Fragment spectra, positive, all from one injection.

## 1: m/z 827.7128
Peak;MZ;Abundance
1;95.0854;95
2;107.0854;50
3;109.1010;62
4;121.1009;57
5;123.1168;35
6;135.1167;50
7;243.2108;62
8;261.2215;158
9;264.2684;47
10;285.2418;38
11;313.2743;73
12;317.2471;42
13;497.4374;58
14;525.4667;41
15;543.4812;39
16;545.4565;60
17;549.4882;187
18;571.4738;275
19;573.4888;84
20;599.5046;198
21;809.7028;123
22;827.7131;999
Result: Likely formula C53H94O6 ([M+H]+, ion C53H95O6+). Class: Glycerolipids. RT = 10.1 min Collision energy 35.
Assigned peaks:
- m/z 827.7131 C53H95O6+ (precursor)
- m/z 809.7028 C53H93O5+ loss of H2O
- m/z 599.5046 C39H67O4+
- m/z 573.4888 C37H65O4+
- m/z 571.4738 C37H63O4+
- m/z 549.4882 C35H65O4+
- m/z 545.4565 C35H61O4+
- m/z 525.4667 C36H61O2+
- m/z 317.2471 C21H33O2+
- m/z 313.2743 C19H37O3+
- m/z 285.2418 C17H33O3+
- m/z 261.2215 C18H29O+
- m/z 243.2108 C18H27+
- m/z 135.1167 C10H15+
- m/z 123.1168 C9H15+
- m/z 121.1009 C9H13+
- m/z 109.1010 C8H13+
- m/z 107.0854 C8H11+
- m/z 95.0854 C7H11+

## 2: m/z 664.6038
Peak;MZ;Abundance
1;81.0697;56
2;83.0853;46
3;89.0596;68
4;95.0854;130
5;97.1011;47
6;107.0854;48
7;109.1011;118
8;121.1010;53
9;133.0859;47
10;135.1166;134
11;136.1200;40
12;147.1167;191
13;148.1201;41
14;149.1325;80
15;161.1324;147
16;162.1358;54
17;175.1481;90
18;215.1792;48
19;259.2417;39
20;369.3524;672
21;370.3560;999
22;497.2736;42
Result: Fragments are those of a cholesteryl ester. Mass fits CE 18:3, C45H74O2, as [M+NH4]+. RT = 10.5 min Collision energy 35.
Assigned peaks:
- m/z 369.3524 C27H45+
- m/z 215.1792 C16H23+
- m/z 175.1481 C13H19+
- m/z 161.1324 C12H17+
- m/z 149.1325 C11H17+
- m/z 147.1167 C11H15+
- m/z 135.1166 C10H15+
- m/z 121.1010 C9H13+
- m/z 109.1011 C8H13+
- m/z 107.0854 C8H11+
- m/z 97.1011 C7H13+
- m/z 95.0854 C7H11+
- m/z 83.0853 C6H11+
- m/z 81.0697 C6H9+

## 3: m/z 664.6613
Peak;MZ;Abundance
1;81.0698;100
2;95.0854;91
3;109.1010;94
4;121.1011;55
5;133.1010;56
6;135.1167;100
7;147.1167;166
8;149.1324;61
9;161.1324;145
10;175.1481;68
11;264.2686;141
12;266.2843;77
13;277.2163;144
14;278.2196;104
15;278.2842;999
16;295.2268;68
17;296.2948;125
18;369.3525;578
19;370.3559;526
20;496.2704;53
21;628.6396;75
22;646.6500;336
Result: Likely formula C43H85NO3 ([M+H]+, ion C43H86NO3+). RT = 10.6 min Collision energy 35.
Assigned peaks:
- m/z 646.6500 C43H84NO2+ loss of H2O
- m/z 628.6396 C43H82NO+ loss of 2 H2O
- m/z 296.2948 C19H38NO+
- m/z 295.2268 C18H31O3+
- m/z 278.2842 C19H36N+
- m/z 277.2163 C18H29O2+
- m/z 266.2843 C18H36N+
- m/z 264.2686 C18H34N+
- m/z 175.1481 C13H19+
- m/z 161.1324 C12H17+
- m/z 149.1324 C11H17+
- m/z 147.1167 C11H15+
- m/z 135.1167 C10H15+
- m/z 133.1010 C10H13+
- m/z 121.1011 C9H13+
- m/z 109.1010 C8H13+
- m/z 95.0854 C7H11+
- m/z 81.0698 C6H9+

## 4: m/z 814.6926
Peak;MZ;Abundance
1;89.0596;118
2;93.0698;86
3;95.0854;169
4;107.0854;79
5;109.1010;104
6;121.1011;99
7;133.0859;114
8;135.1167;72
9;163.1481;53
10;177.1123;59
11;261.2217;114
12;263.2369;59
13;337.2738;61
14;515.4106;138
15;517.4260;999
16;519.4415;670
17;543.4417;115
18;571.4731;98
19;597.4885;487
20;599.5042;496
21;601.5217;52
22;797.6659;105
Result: Likely formula C51H88O6 ([M+NH4]+, ion C51H92NO6+). RT = 10.7 min Collision energy 35.
Assigned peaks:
- m/z 797.6659 C51H89O6+ loss of NH3
- m/z 599.5042 C39H67O4+
- m/z 597.4885 C39H65O4+
- m/z 571.4731 C37H63O4+
- m/z 543.4417 C35H59O4+
- m/z 519.4415 C33H59O4+
- m/z 517.4260 C33H57O4+
- m/z 515.4106 C33H55O4+
- m/z 337.2738 C21H37O3+
- m/z 263.2369 C18H31O+
- m/z 261.2217 C18H29O+
- m/z 163.1481 C12H19+
- m/z 135.1167 C10H15+
- m/z 121.1011 C9H13+
- m/z 109.1010 C8H13+
- m/z 107.0854 C8H11+
- m/z 95.0854 C7H11+
- m/z 93.0698 C7H9+

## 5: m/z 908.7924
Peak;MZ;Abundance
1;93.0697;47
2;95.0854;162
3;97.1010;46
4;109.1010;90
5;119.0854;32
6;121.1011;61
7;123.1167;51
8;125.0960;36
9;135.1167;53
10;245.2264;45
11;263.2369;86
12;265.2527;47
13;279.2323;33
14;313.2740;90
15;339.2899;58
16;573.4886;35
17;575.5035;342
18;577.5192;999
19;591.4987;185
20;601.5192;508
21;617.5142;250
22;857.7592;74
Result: Tentative composition C55H106NO8+. RT = 10.8 min Collision energy 35.
Assigned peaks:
- m/z 591.4987 C37H67O5+
- m/z 577.5192 C37H69O4+
- m/z 575.5035 C37H67O4+
- m/z 339.2899 C21H39O3+
- m/z 313.2740 C19H37O3+
- m/z 265.2527 C18H33O+
- m/z 263.2369 C18H31O+
- m/z 245.2264 C18H29+
- m/z 135.1167 C10H15+
- m/z 123.1167 C9H15+
- m/z 121.1011 C9H13+
- m/z 109.1010 C8H13+
- m/z 97.1010 C7H13+
- m/z 95.0854 C7H11+
- m/z 93.0697 C7H9+

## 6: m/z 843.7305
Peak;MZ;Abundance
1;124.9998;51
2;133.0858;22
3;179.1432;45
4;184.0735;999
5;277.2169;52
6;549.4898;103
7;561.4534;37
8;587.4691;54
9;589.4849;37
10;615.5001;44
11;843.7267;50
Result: [M+H]+ of SM 44:1;O2, C49H99N2O6P. RT = 10.2 min Collision energy 35.
Assigned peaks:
- m/z 843.7267 C49H100N2O6P+ (precursor)
- m/z 277.2169 C18H29O2+
- m/z 184.0735 C5H15NO4P+
- m/z 179.1432 C12H19O+
- m/z 124.9998 C2H6O4P+

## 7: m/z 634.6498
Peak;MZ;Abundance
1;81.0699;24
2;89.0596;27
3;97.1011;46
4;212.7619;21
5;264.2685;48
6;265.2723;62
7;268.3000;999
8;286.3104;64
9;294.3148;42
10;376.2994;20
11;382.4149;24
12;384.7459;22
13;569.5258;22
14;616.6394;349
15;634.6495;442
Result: Composition C42H84NO2+; not identified further. RT = 10.4 min Collision energy 35.
Assigned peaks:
- m/z 634.6495 C42H84NO2+ (precursor)
- m/z 616.6394 C42H82NO+ loss of H2O
- m/z 294.3148 C20H40N+
- m/z 286.3104 C18H40NO+
- m/z 268.3000 C18H38N+
- m/z 264.2685 C18H34N+
- m/z 97.1011 C7H13+

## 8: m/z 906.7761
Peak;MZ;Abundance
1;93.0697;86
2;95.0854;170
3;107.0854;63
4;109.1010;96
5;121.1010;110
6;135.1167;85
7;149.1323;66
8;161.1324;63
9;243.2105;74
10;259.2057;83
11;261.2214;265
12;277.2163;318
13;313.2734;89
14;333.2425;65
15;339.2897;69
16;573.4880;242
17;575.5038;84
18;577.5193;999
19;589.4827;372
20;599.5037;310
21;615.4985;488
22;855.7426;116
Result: [M+NH4]+ of C55H100O8. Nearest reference: TG 52:3;O2; the fit is partial. RT = 10.4 min Collision energy 35.
Assigned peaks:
- m/z 589.4827 C37H65O5+
- m/z 577.5193 C37H69O4+
- m/z 573.4880 C37H65O4+
- m/z 339.2897 C21H39O3+
- m/z 333.2425 C21H33O3+
- m/z 313.2734 C19H37O3+
- m/z 277.2163 C18H29O2+
- m/z 261.2214 C18H29O+
- m/z 243.2105 C18H27+
- m/z 149.1323 C11H17+
- m/z 135.1167 C10H15+
- m/z 121.1010 C9H13+
- m/z 109.1010 C8H13+
- m/z 107.0854 C8H11+

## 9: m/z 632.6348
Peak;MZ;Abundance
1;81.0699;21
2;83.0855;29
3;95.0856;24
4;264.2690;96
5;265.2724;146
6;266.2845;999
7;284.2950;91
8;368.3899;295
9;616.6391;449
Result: Composition C42H82NO2+; not identified further. RT = 10.5 min Collision energy 35.
Assigned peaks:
- m/z 368.3899 C24H50NO+
- m/z 284.2950 C18H38NO+
- m/z 266.2845 C18H36N+
- m/z 264.2690 C18H34N+

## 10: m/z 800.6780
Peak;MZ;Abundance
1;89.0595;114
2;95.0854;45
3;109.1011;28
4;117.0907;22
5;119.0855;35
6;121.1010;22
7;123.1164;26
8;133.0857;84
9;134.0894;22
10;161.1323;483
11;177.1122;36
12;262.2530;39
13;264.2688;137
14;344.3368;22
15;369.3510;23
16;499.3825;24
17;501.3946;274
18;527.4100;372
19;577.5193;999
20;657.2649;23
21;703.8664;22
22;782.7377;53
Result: Tentative composition C50H90NO6+. RT = 11.0 min Collision energy 35.
Assigned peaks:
- m/z 577.5193 C37H69O4+
- m/z 527.4100 C34H55O4+
- m/z 501.3946 C32H53O4+
- m/z 264.2688 C18H34N+
- m/z 161.1323 C12H17+
- m/z 95.0854 C7H11+

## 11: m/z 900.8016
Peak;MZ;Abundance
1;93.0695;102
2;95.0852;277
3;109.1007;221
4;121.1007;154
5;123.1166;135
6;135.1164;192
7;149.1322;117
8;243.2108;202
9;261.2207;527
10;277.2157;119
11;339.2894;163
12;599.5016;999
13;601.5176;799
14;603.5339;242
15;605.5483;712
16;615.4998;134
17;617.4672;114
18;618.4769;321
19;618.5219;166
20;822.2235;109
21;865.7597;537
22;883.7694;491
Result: [M+NH4]+ of TG 54:4, C57H102O6 (rule-based lipid annotation). RT = 11.0 min Collision energy 35.
Assigned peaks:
- m/z 618.5219 C39H70O5+•
- m/z 615.4998 C39H67O5+
- m/z 605.5483 C39H73O4+
- m/z 603.5339 C39H71O4+
- m/z 601.5176 C39H69O4+
- m/z 599.5016 C39H67O4+
- m/z 339.2894 C21H39O3+
- m/z 277.2157 C18H29O2+
- m/z 261.2207 C18H29O+
- m/z 243.2108 C18H27+
- m/z 149.1322 C11H17+
- m/z 135.1164 C10H15+
- m/z 123.1166 C9H15+
- m/z 121.1007 C9H13+
- m/z 109.1007 C8H13+
- m/z 95.0852 C7H11+
- m/z 93.0695 C7H9+

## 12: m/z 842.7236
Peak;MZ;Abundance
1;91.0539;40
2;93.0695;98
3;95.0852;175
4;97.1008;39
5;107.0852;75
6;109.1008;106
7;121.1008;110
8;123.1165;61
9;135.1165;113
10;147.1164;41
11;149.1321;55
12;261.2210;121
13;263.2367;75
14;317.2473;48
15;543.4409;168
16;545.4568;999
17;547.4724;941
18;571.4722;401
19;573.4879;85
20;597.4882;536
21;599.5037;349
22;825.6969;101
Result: [M+NH4]+ of TG 50:5, C53H92O6 (rule-based lipid annotation). RT = 11.2 min Collision energy 35.
Assigned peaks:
- m/z 825.6969 C53H93O6+ loss of NH3
- m/z 599.5037 C39H67O4+
- m/z 597.4882 C39H65O4+
- m/z 573.4879 C37H65O4+
- m/z 571.4722 C37H63O4+
- m/z 547.4724 C35H63O4+
- m/z 545.4568 C35H61O4+
- m/z 543.4409 C35H59O4+
- m/z 317.2473 C21H33O2+
- m/z 263.2367 C18H31O+
- m/z 261.2210 C18H29O+
- m/z 149.1321 C11H17+
- m/z 147.1164 C11H15+
- m/z 135.1165 C10H15+
- m/z 123.1165 C9H15+
- m/z 121.1008 C9H13+
- m/z 109.1008 C8H13+
- m/z 107.0852 C8H11+
- m/z 95.0852 C7H11+
- m/z 93.0695 C7H9+
- m/z 91.0539 C7H7+

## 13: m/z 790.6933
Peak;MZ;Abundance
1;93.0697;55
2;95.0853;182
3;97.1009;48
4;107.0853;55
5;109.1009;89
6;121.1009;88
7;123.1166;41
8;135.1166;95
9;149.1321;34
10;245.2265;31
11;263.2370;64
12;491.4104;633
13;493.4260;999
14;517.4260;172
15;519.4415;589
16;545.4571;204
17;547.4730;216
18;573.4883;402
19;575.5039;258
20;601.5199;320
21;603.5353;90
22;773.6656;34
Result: triacylglycerol; TG 46:3; C49H88O6; [M+NH4]+. RT = 11.1 min Collision energy 35.
Assigned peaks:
- m/z 603.5353 C39H71O4+
- m/z 601.5199 C39H69O4+
- m/z 575.5039 C37H67O4+
- m/z 573.4883 C37H65O4+
- m/z 547.4730 C35H63O4+
- m/z 545.4571 C35H61O4+
- m/z 519.4415 C33H59O4+
- m/z 517.4260 C33H57O4+
- m/z 493.4260 C31H57O4+
- m/z 491.4104 C31H55O4+
- m/z 263.2370 C18H31O+
- m/z 135.1166 C10H15+
- m/z 123.1166 C9H15+
- m/z 121.1009 C9H13+
- m/z 109.1009 C8H13+
- m/z 107.0853 C8H11+
- m/z 97.1009 C7H13+
- m/z 95.0853 C7H11+
- m/z 93.0697 C7H9+

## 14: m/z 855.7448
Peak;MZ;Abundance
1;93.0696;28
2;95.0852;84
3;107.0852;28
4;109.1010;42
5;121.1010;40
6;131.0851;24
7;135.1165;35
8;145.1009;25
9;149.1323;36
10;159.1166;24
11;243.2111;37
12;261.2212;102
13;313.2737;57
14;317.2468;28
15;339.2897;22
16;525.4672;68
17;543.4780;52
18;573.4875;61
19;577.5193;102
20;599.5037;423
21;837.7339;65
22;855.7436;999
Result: Likely formula C55H98O6 ([M+H]+, ion C55H99O6+). RT = 10.5 min Collision energy 35.
Assigned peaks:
- m/z 855.7436 C55H99O6+ (precursor)
- m/z 837.7339 C55H97O5+ loss of H2O
- m/z 599.5037 C39H67O4+
- m/z 577.5193 C37H69O4+
- m/z 573.4875 C37H65O4+
- m/z 543.4780 C36H63O3+
- m/z 525.4672 C36H61O2+
- m/z 339.2897 C21H39O3+
- m/z 317.2468 C21H33O2+
- m/z 313.2737 C19H37O3+
- m/z 261.2212 C18H29O+
- m/z 243.2111 C18H27+
- m/z 159.1166 C12H15+
- m/z 149.1323 C11H17+
- m/z 145.1009 C11H13+
- m/z 135.1165 C10H15+
- m/z 131.0851 C10H11+
- m/z 121.1010 C9H13+
- m/z 109.1010 C8H13+
- m/z 107.0852 C8H11+
- m/z 95.0852 C7H11+
- m/z 93.0696 C7H9+

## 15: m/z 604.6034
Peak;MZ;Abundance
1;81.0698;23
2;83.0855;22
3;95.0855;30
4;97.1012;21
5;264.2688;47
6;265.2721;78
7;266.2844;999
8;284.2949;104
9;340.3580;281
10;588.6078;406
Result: Composition C40H78NO2+; not identified further. RT = 9.9 min Collision energy 35.
Assigned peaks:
- m/z 340.3580 C22H46NO+
- m/z 284.2949 C18H38NO+
- m/z 266.2844 C18H36N+
- m/z 264.2688 C18H34N+

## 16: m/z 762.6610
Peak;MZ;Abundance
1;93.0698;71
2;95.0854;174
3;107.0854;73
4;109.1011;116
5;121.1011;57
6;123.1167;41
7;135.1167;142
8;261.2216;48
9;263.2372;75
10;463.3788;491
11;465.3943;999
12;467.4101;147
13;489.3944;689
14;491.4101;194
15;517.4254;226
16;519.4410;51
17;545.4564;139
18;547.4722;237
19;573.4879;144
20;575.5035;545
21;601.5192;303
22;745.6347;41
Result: Level 3: TG 44:3 | C47H84O6 | [M+NH4]+. RT = 10.6 min Collision energy 35.
Assigned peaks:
- m/z 745.6347 C47H85O6+ loss of NH3
- m/z 601.5192 C39H69O4+
- m/z 575.5035 C37H67O4+
- m/z 573.4879 C37H65O4+
- m/z 547.4722 C35H63O4+
- m/z 545.4564 C35H61O4+
- m/z 519.4410 C33H59O4+
- m/z 517.4254 C33H57O4+
- m/z 491.4101 C31H55O4+
- m/z 489.3944 C31H53O4+
- m/z 467.4101 C29H55O4+
- m/z 465.3943 C29H53O4+
- m/z 463.3788 C29H51O4+
- m/z 263.2372 C18H31O+
- m/z 261.2216 C18H29O+
- m/z 135.1167 C10H15+
- m/z 123.1167 C9H15+
- m/z 121.1011 C9H13+
- m/z 109.1011 C8H13+
- m/z 107.0854 C8H11+
- m/z 95.0854 C7H11+
- m/z 93.0698 C7H9+

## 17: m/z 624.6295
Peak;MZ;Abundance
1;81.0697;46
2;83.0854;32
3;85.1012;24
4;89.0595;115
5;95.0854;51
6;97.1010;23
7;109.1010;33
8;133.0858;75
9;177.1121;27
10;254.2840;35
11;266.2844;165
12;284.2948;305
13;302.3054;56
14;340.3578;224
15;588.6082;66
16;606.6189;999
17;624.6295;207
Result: Cer 40:0;O2, C40H81NO3, [M+H]+ (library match). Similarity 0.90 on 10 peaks. RT = 10.2 min Collision energy 35.
Assigned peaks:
- m/z 624.6295 C40H82NO3+ (precursor)
- m/z 606.6189 C40H80NO2+ loss of H2O
- m/z 588.6082 C40H78NO+ loss of 2 H2O
- m/z 340.3578 C22H46NO+
- m/z 302.3054 C18H40NO2+
- m/z 284.2948 C18H38NO+
- m/z 266.2844 C18H36N+
- m/z 254.2840 C17H36N+
- m/z 109.1010 C8H13+
- m/z 97.1010 C7H13+
- m/z 95.0854 C7H11+

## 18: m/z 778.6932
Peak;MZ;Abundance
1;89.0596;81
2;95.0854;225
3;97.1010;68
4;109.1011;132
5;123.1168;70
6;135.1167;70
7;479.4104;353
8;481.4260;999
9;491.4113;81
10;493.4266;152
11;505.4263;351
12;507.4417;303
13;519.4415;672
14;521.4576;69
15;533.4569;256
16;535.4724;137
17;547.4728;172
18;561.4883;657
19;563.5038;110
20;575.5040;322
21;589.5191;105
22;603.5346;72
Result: Lipid: TG 45:2 (C48H88O6, [M+NH4]+). Sum composition; the individual chains are not resolved. RT = 11.3 min Collision energy 35.
Assigned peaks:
- m/z 603.5346 C39H71O4+
- m/z 589.5191 C38H69O4+
- m/z 575.5040 C37H67O4+
- m/z 563.5038 C36H67O4+
- m/z 561.4883 C36H65O4+
- m/z 547.4728 C35H63O4+
- m/z 535.4724 C34H63O4+
- m/z 533.4569 C34H61O4+
- m/z 521.4576 C33H61O4+
- m/z 519.4415 C33H59O4+
- m/z 507.4417 C32H59O4+
- m/z 505.4263 C32H57O4+
- m/z 493.4266 C31H57O4+
- m/z 481.4260 C30H57O4+
- m/z 479.4104 C30H55O4+
- m/z 135.1167 C10H15+
- m/z 123.1168 C9H15+
- m/z 109.1011 C8H13+
- m/z 97.1010 C7H13+
- m/z 95.0854 C7H11+

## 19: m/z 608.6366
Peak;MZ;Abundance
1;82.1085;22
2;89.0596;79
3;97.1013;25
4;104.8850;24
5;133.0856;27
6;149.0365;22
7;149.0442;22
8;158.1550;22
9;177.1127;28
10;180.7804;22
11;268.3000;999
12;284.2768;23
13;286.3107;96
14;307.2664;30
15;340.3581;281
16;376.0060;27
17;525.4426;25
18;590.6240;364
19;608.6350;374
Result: Likely formula C40H81NO2 ([M+H]+, ion C40H82NO2+). RT = 10.4 min Collision energy 35.
Assigned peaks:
- m/z 608.6350 C40H82NO2+ (precursor)
- m/z 590.6240 C40H80NO+ loss of H2O
- m/z 340.3581 C22H46NO+
- m/z 286.3107 C18H40NO+
- m/z 268.3000 C18H38N+
Ranked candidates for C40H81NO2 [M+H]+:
- N-[(2S,3R)-3-hydroxyoctadecan-2-yl]docosanamide, CCCCCCCCCCCCCCCCCCCCCC(=O)NC(C)C(O)CCCCCCCCCCCCCCC 0.30
- CCCCCCCCCCCCCCCCCCCCCC(=O)NC(CO)CCCCCCCCCCCCCCCC (in silico) 0.05
- not listed 0.65

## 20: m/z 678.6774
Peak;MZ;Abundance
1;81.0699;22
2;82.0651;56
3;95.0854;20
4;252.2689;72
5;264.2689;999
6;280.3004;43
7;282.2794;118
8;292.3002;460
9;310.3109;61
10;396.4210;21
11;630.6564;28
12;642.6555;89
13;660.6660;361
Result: Cer 44:1;O2, C44H87NO3, [M+H]+; ceramide by its class-specific fragments. RT = 11.0 min Collision energy 35.
Assigned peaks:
- m/z 660.6660 C44H86NO2+ loss of H2O
- m/z 642.6555 C44H84NO+ loss of 2 H2O
- m/z 310.3109 C20H40NO+
- m/z 292.3002 C20H38N+
- m/z 282.2794 C18H36NO+
- m/z 280.3004 C19H38N+
- m/z 264.2689 C18H34N+
- m/z 252.2689 C17H34N+
- m/z 82.0651 C5H8N+

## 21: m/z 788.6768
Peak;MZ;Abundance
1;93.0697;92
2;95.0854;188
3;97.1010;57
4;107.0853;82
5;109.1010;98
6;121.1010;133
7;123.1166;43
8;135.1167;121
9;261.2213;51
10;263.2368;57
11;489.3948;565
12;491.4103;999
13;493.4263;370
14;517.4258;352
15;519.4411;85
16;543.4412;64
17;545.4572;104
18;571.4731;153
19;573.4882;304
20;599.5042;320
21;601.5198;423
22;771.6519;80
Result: [M+NH4]+ of TG 46:4, C49H86O6 (rule-based lipid annotation). RT = 10.7 min Collision energy 35.
Assigned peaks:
- m/z 771.6519 C49H87O6+ loss of NH3
- m/z 601.5198 C39H69O4+
- m/z 599.5042 C39H67O4+
- m/z 573.4882 C37H65O4+
- m/z 571.4731 C37H63O4+
- m/z 545.4572 C35H61O4+
- m/z 543.4412 C35H59O4+
- m/z 519.4411 C33H59O4+
- m/z 517.4258 C33H57O4+
- m/z 493.4263 C31H57O4+
- m/z 491.4103 C31H55O4+
- m/z 489.3948 C31H53O4+
- m/z 263.2368 C18H31O+
- m/z 261.2213 C18H29O+
- m/z 135.1167 C10H15+
- m/z 123.1166 C9H15+
- m/z 121.1010 C9H13+
- m/z 109.1010 C8H13+
- m/z 107.0853 C8H11+
- m/z 97.1010 C7H13+
- m/z 95.0854 C7H11+
- m/z 93.0697 C7H9+

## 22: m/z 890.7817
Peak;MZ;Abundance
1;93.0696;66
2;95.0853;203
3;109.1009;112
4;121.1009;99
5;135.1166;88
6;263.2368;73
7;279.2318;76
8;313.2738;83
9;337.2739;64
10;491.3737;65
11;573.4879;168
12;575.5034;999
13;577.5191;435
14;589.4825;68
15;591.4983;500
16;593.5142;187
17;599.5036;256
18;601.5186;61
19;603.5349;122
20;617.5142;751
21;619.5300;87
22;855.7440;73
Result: C55H100O7, [M+NH4]+: TG 52:3;O or an isomer (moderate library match). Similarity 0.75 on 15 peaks. RT = 11.1 min Collision energy 35.
Assigned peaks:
- m/z 855.7440 C55H99O6+ loss of H2O + NH3
- m/z 619.5300 C39H71O5+
- m/z 617.5142 C39H69O5+
- m/z 603.5349 C39H71O4+
- m/z 601.5186 C39H69O4+
- m/z 591.4983 C37H67O5+
- m/z 575.5034 C37H67O4+
- m/z 263.2368 C18H31O+

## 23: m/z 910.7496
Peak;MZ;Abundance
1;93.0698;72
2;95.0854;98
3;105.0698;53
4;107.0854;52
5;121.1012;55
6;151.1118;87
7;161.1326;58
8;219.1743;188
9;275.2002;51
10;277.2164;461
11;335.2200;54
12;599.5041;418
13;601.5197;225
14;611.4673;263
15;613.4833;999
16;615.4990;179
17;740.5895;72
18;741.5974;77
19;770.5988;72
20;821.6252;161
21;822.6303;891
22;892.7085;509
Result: Composition C55H101NNaO7+; not identified further. This ion alone may not settle the call. RT = 10.0 min Collision energy 35.
Assigned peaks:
- m/z 741.5974 C45H82NaO6+
- m/z 615.4990 C39H67O5+
- m/z 613.4833 C39H65O5+
- m/z 601.5197 C39H69O4+
- m/z 599.5041 C39H67O4+
- m/z 335.2200 C18H32NaO4+
- m/z 277.2164 C18H29O2+
- m/z 275.2002 C18H27O2+
- m/z 219.1743 C15H23O+
- m/z 161.1326 C12H17+
- m/z 151.1118 C10H15O+
- m/z 121.1012 C9H13+
- m/z 107.0854 C8H11+
- m/z 105.0698 C8H9+
- m/z 95.0854 C7H11+
- m/z 93.0698 C7H9+

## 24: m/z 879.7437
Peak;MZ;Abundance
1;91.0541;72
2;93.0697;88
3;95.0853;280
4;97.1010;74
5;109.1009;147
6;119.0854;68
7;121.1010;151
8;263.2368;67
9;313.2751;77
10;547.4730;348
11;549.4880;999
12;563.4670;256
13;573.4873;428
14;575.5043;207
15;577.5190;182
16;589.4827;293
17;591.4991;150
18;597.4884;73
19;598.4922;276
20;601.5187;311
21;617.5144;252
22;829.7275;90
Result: Likely formula C57H98O6 ([M+H]+, ion C57H99O6+). RT = 10.2 min Collision energy 35.
Assigned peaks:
- m/z 829.7275 C53H97O6+ loss of C4H2
- m/z 617.5144 C39H69O5+
- m/z 601.5187 C39H69O4+
- m/z 597.4884 C39H65O4+
- m/z 591.4991 C37H67O5+
- m/z 589.4827 C37H65O5+
- m/z 577.5190 C37H69O4+
- m/z 575.5043 C37H67O4+
- m/z 573.4873 C37H65O4+
- m/z 563.4670 C35H63O5+
- m/z 549.4880 C35H65O4+
- m/z 547.4730 C35H63O4+
- m/z 263.2368 C18H31O+
- m/z 121.1010 C9H13+
- m/z 119.0854 C9H11+
- m/z 109.1009 C8H13+
- m/z 97.1010 C7H13+
- m/z 95.0853 C7H11+
- m/z 93.0697 C7H9+
- m/z 91.0541 C7H7+

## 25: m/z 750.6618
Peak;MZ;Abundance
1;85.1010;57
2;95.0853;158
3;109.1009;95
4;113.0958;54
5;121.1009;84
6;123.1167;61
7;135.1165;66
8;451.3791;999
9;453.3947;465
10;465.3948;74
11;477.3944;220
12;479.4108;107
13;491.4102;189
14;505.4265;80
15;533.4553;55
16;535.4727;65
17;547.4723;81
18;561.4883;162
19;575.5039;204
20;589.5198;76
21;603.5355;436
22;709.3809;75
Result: Lipid: TG 43:2 (C46H84O6, [M+NH4]+). RT = 10.8 min Collision energy 35.
Assigned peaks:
- m/z 603.5355 C39H71O4+
- m/z 589.5198 C38H69O4+
- m/z 575.5039 C37H67O4+
- m/z 561.4883 C36H65O4+
- m/z 547.4723 C35H63O4+
- m/z 535.4727 C34H63O4+
- m/z 533.4553 C34H61O4+
- m/z 505.4265 C32H57O4+
- m/z 491.4102 C31H55O4+
- m/z 479.4108 C30H55O4+
- m/z 477.3944 C30H53O4+
- m/z 465.3948 C29H53O4+
- m/z 453.3947 C28H53O4+
- m/z 451.3791 C28H51O4+
- m/z 135.1165 C10H15+
- m/z 123.1167 C9H15+
- m/z 121.1009 C9H13+
- m/z 113.0958 C7H13O+
- m/z 109.1009 C8H13+
- m/z 95.0853 C7H11+
- m/z 85.1010 C6H13+

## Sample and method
Species: Homo sapiens
Instrument: Obitrap ID-X Tribrid
Study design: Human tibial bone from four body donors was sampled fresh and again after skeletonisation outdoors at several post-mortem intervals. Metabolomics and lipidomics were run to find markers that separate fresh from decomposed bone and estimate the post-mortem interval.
Material: tibial bone
Method: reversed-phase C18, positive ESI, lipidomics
Time: 2-10 days (fresh, pre-placement)
Clinical group: deceased body donor
Decomposition stage: Fresh
Data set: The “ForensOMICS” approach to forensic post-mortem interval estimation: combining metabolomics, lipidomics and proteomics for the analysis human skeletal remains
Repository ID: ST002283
